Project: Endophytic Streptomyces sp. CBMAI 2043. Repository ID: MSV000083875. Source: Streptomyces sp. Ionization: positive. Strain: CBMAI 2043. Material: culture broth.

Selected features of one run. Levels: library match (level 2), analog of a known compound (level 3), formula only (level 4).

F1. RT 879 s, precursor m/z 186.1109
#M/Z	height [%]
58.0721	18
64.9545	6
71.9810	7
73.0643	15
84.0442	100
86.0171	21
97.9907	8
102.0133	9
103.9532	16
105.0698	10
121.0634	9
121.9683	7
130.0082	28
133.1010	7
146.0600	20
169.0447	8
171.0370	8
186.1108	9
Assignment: Likely formula C9H15NO3 ([M+H]+, ion C9H16NO3+). (p = 0.91).
Peak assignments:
73.0643 C4H9O+ loss of C5H7NO2
84.0442 C4H6NO+ loss of C5H10O2
105.0698 C8H9+ loss of CH7NO3
186.1108 C9H16NO3+ (precursor)

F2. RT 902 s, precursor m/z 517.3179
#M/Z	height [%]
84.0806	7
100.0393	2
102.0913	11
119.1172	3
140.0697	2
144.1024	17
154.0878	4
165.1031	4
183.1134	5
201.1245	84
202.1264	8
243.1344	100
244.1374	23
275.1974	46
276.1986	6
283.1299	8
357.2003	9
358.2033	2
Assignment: Likely formula C24H44N4O8 ([M+H]+, ion C24H45N4O8+). (p = 0.86).
Peak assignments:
84.0806 C5H10N+
102.0913 C5H12NO+
144.1024 C7H14NO2+
183.1134 C9H15N2O2+
201.1245 C9H17N2O3+
243.1344 C11H19N2O4+
275.1974 C13H27N2O4+
283.1299 C13H19N2O5+
357.2003 C12H29N4O8+ loss of C12H16

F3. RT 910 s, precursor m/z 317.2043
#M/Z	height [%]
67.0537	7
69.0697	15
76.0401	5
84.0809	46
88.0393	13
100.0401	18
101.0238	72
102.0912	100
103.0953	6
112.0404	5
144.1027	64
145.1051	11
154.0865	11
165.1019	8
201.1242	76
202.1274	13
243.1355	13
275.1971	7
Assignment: Likely formula C15H28N2O5 ([M+H]+, ion C15H29N2O5+). (p = 0.99).
Peak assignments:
67.0537 C5H7+
69.0697 C5H9+
76.0401 C2H6NO2+
84.0809 C5H10N+
88.0393 C3H6NO2+
100.0401 C4H6NO2+
101.0238 C4H5O3+
102.0912 C5H12NO+
112.0404 C5H6NO2+
144.1027 C7H14NO2+ loss of C8H15NO3
154.0865 C8H12NO2+ loss of C7H17NO3
165.1019 C9H13N2O+ loss of C6H16O4
201.1242 C9H17N2O3+ loss of C6H12O2
243.1355 C11H19N2O4+ loss of C4H10O
275.1971 C13H27N2O4+ loss of C2H2O

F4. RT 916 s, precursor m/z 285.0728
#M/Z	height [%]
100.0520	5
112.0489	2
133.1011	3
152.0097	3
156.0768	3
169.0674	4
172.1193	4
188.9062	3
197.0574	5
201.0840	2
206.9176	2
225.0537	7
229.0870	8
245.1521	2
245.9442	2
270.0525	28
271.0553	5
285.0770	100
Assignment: Likely formula C16H12O5 ([M+H]+, ion C16H13O5+). (p = 0.92).
Peak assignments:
152.0097 C7H4O4+•
229.0870 C14H13O3+ loss of C2O2
270.0525 C15H10O5+•
285.0770 C16H13O5+ (precursor)
Chance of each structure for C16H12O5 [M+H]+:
biochanin A, COc1ccc(-c2coc3cc(O)cc(O)c3c2=O)cc1 (0.08)
Prunetin, COc1cc(O)c2c(=O)c(-c3ccc(O)cc3)coc2c1 (0.07)
Glycitein, COc1cc2c(=O)c(-c3ccc(O)cc3)coc2cc1O (0.06)
something else (0.79)

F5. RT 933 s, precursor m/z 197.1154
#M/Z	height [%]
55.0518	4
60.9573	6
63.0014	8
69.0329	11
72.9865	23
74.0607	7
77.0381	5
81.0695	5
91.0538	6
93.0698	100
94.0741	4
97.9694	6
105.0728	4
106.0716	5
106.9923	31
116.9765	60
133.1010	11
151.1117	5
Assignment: Likely formula C11H16O3 ([M+H]+, ion C11H17O3+). (p = 0.91).
Peak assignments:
69.0329 C4H5O+ loss of C7H12O2
77.0381 C6H5+ loss of C5H12O3
81.0695 C6H9+ loss of C5H8O3
91.0538 C7H7+ loss of C4H10O3
93.0698 C7H9+ loss of C4H8O3
133.1010 C10H13+ loss of CH2O2 + H2O
151.1117 C10H15O+ loss of CH2O2
Chance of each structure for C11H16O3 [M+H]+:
Loliolide, CC1(C)CC(O)CC2(C)OC(=O)C=C12 (0.10)
something else (0.90)

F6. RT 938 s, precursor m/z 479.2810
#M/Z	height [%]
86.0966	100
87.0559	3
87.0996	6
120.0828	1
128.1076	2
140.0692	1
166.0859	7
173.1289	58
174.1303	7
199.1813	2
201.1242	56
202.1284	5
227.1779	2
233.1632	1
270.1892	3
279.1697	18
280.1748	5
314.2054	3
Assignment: Likely formula C24H38N4O6 ([M+H]+, ion C24H39N4O6+). (p = 0.98).
Peak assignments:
86.0966 C5H12N+
166.0859 C9H12NO2+
173.1289 C8H17N2O2+
201.1242 C9H17N2O3+
279.1697 C15H23N2O3+
Chance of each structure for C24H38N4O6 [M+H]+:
CCC(C)C(NC(=O)C(NC(=O)C(N)C(C)O)C(C)C)C(=O)NC(Cc1ccccc1)C(=O)O (in silico) (0.14)
CC(C)CC(NC(=O)C(NC(=O)C(N)C(C)O)C(C)C)C(=O)NC(Cc1ccccc1)C(=O)O (in silico) (0.05)
something else (0.81)

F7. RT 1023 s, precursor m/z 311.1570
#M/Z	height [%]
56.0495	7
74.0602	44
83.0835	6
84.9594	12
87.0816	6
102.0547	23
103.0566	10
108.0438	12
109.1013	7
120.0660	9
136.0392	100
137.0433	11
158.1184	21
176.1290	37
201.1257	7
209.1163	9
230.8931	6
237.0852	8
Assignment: Likely formula C15H22N2O5 ([M+H]+, ion C15H23N2O5+). (p = 0.92).
Peak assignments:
56.0495 C3H6N+
74.0602 C3H8NO+
102.0547 C4H8NO2+
108.0438 C6H6NO+
109.1013 C8H13+
120.0660 C4H10NO3+ loss of C11H13NO2
136.0392 C7H6NO2+ loss of C8H17NO3
158.1184 C8H16NO2+ loss of C7H7NO3
176.1290 C8H18NO3+ loss of C7H5NO2

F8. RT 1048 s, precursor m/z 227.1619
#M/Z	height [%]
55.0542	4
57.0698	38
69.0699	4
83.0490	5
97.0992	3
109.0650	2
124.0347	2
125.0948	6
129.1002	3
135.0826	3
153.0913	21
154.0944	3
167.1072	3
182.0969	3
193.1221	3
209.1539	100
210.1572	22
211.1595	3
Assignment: Likely formula C13H22O3 ([M+H]+, ion C13H23O3+). (p = 0.96).
Peak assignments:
57.0698 C4H9+ loss of C9H14O3
69.0699 C5H9+ loss of C8H14O3
83.0490 C5H7O+ loss of C8H16O2
153.0913 C9H13O2+ loss of C4H10O
209.1539 C13H21O2+ loss of H2O

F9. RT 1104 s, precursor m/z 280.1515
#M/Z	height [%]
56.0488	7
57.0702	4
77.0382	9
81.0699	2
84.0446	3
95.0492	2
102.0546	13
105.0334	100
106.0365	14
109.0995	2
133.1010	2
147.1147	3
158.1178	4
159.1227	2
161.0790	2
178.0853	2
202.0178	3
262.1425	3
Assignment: Composition C15H22NO4+; not identified further. (p = 0.96).
Peak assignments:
56.0488 C3H6N+
57.0702 C4H9+
77.0382 C6H5+
102.0546 C4H8NO2+ loss of C11H14O2
105.0334 C7H5O+ loss of C8H17NO3

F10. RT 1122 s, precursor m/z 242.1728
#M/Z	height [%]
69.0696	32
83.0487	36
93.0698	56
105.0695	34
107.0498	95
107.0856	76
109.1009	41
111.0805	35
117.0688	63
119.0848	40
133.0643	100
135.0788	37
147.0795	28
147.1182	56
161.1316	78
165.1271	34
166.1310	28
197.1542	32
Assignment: Composition C13H24NO3+; not identified further. (p = 0.98).
Peak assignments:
69.0696 C5H9+ loss of C8H15NO3
83.0487 C5H7O+ loss of C8H17NO2
93.0698 C7H9+ loss of C6H15NO3
105.0695 C8H9+ loss of C5H15NO3
107.0498 C7H7O+ loss of C6H17NO2
107.0856 C8H11+ loss of C5H13NO3
109.1009 C8H13+ loss of C5H11NO3
111.0805 C7H11O+ loss of C6H13NO2
119.0848 C9H11+ loss of C4H13NO3
133.0643 C9H9O+ loss of C4H15NO2
165.1271 C11H17O+ loss of C2H7NO2
197.1542 C12H21O2+ loss of CH3NO

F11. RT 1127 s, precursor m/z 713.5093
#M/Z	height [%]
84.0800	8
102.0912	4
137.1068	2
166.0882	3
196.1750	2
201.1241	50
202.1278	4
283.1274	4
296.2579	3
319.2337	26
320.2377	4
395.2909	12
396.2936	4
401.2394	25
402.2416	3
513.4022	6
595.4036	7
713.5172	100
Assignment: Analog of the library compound (CCCCCCCCCCCCCC(=O)N(O)CCCCCNC(=O)CCC(=O)N(O)CCCCCNC(=O)CCC(=O)N(O)CCCCCN); mass difference -16.0313, -CH4. Likely C36H68N6O8, observed as [M+H]+. Treat the relationship as a lead only.
Peak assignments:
201.1241 C9H17N2O3+
401.2394 C18H33N4O6+
513.4022 C27H53N4O5+
713.5172 C36H69N6O8+ (precursor)

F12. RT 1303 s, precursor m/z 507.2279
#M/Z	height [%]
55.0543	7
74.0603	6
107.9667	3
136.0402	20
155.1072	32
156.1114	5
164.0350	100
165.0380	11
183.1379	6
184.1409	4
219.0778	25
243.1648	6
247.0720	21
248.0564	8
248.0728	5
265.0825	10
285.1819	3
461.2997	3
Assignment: Likely formula C25H34N2O9 ([M+H]+, ion C25H35N2O9+). (p = 0.91).
Peak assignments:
55.0543 C4H7+
74.0603 C3H8NO+
136.0402 C7H6NO2+
155.1072 C9H15O2+
164.0350 C8H6NO3+
183.1379 C11H19O2+
219.0778 C11H11N2O3+
247.0720 C12H11N2O4+
248.0564 C12H10NO5+
265.0825 C12H13N2O5+
Chance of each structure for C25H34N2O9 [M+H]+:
Antimycin A4a, CCCCC1C(=O)OC(C)C(NC(=O)c2cccc(NC=O)c2O)C(=O)OC(C)C1OC(=O)C(C)C (0.12)
Antimycin A4, CCCCC1C(=O)OC(C)C(NC(=O)c2cccc(NC=O)c2O)C(=O)OC(C)C1OC(=O)CCC (0.11)
something else (0.77)

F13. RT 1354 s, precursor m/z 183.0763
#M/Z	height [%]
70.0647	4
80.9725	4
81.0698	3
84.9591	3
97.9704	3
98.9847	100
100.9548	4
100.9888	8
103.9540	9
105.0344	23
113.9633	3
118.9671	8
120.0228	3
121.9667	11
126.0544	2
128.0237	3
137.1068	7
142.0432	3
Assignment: Likely formula C6H15O4P ([M+H]+, ion C6H16O4P+). Likely class: Organic phosphoric acids and derivatives. (p = 0.95).
Peak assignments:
98.9847 H4O4P+ loss of C6H12
Chance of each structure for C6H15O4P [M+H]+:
Triethyl phosphate, CCOP(=O)(OCC)OCC (0.39)
Diisopropylphosphate, CC(C)OP(=O)(O)OC(C)C (0.06)
ethyl 2-methylpropyl hydrogen phosphate, CCOP(=O)(O)OCC(C)C (0.04)
something else (0.51)

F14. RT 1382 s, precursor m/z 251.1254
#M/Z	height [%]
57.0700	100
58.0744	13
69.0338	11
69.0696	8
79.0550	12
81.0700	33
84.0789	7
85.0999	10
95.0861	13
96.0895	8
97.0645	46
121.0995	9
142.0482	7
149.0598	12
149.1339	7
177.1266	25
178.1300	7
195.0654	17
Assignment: Composition C14H19O4+; not identified further. (p = 0.97).
Peak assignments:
57.0700 C4H9+ loss of C10H10O4
69.0338 C4H5O+ loss of C10H14O3
69.0696 C5H9+ loss of C9H10O4
79.0550 C6H7+ loss of C8H12O4
81.0700 C6H9+ loss of C8H10O4
95.0861 C7H11+ loss of C7H8O4
97.0645 C6H9O+ loss of C8H10O3
149.0598 C9H9O2+ loss of C5H10O2
195.0654 C10H11O4+ loss of C4H8
Chance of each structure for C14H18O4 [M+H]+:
C=CC1(C)COC(=O)C12OC(C(C)CC)=CC2=O (0.21)
something else (0.79)

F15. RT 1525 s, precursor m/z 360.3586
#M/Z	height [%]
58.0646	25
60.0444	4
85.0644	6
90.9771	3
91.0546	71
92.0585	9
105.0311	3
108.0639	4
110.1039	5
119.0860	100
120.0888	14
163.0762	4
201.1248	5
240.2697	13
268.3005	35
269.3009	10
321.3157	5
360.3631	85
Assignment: Composition C25H46N+; not identified further. (p = 0.99).
Peak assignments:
58.0646 C3H8N+
91.0546 C7H7+
119.0860 C9H11+
240.2697 C16H34N+ loss of C9H12
268.3005 C18H38N+ loss of C7H8
360.3631 C25H46N+ (precursor)

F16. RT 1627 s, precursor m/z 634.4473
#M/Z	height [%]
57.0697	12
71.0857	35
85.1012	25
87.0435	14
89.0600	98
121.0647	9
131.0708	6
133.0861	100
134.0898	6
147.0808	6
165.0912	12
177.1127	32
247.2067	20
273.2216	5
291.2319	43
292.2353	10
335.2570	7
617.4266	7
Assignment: Neutral formula C33H60O10 ([M+NH4]+); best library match Nonoxynol-9, SMILES CCCCCCCCCc1ccc(OCCOCCOCCOCCOCCOCCOCCOCCOCCO)cc1.
Peak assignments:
57.0697 C4H9+ (piece *CCCC)
71.0857 C5H11+ (piece *CCCCC)
85.1012 C6H13+ (piece *CCCCCC)
87.0435 C4H7O2+
89.0600 C4H9O2+ (piece *CCOCCO)
121.0647 C8H9O+
131.0708 C6H11O3+
133.0861 C6H13O3+ (piece *CCOCCOCCO)
147.0808 C10H11O+
165.0912 C10H13O2+
177.1127 C8H17O4+ (piece *CCOCCOCCOCCO)
247.2067 C17H27O+ (piece *CCOc1ccc(CCCCCCCCC)cc1)
273.2216 C19H29O+
291.2319 C19H31O2+ (piece *CCOCCOc1ccc(CCCCCCCCC)cc1)
335.2570 C21H35O3+ (piece *CCOCCOCCOc1ccc(CCCCCCCCC)cc1)
617.4266 C33H61O10+ loss of NH3

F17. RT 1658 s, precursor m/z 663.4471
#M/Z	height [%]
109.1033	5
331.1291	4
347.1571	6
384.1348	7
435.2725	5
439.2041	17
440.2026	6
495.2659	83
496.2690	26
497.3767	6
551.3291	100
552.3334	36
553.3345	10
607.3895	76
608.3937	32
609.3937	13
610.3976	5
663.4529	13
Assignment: [M+H]+, C42H63O4P, CC(C)(C)c1ccc(OP(=O)(Oc2ccc(C(C)(C)C)cc2C(C)(C)C)Oc2ccc(C(C)(C)C)cc2C(C)(C)C)c(C(C)(C)C)c1, Tris(2,4-di-tert-butylphenyl)phosphate [level 2].
Peak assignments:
439.2041 C26H32O4P+
495.2659 C30H40O4P+ loss of C12H24
551.3291 C34H48O4P+ loss of C8H16
607.3895 C38H56O4P+ loss of C4H8
663.4529 C42H64O4P+ (precursor)

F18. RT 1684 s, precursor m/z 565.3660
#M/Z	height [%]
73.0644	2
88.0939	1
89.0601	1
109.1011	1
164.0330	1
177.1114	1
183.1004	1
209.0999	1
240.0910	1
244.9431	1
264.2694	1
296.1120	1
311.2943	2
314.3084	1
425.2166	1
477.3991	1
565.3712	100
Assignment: Likely formula C30H54O8 ([M+Na]+, ion C30H54NaO8+). Another ion of the same compound would help confirm this. (p = 0.92).
Peak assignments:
73.0644 C4H9O+
109.1011 C8H13+
183.1004 C8H16NaO3+
311.2943 C20H39O2+
425.2166 C20H34NaO8+ loss of C10H20
565.3712 C30H54NaO8+ (precursor)

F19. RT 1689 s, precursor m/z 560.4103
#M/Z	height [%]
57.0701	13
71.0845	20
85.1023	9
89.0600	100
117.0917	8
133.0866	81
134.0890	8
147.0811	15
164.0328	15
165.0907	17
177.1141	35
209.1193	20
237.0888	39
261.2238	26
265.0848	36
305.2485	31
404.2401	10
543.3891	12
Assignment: Composition C30H58NO8+; not identified further. (p = 0.98).
Peak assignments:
57.0701 C4H9+
85.1023 C6H13+
117.0917 C6H13O2+
147.0811 C10H11O+
165.0907 C10H13O2+
209.1193 C15H15N+•
305.2485 C20H33O2+
543.3891 C30H55O8+ loss of NH3
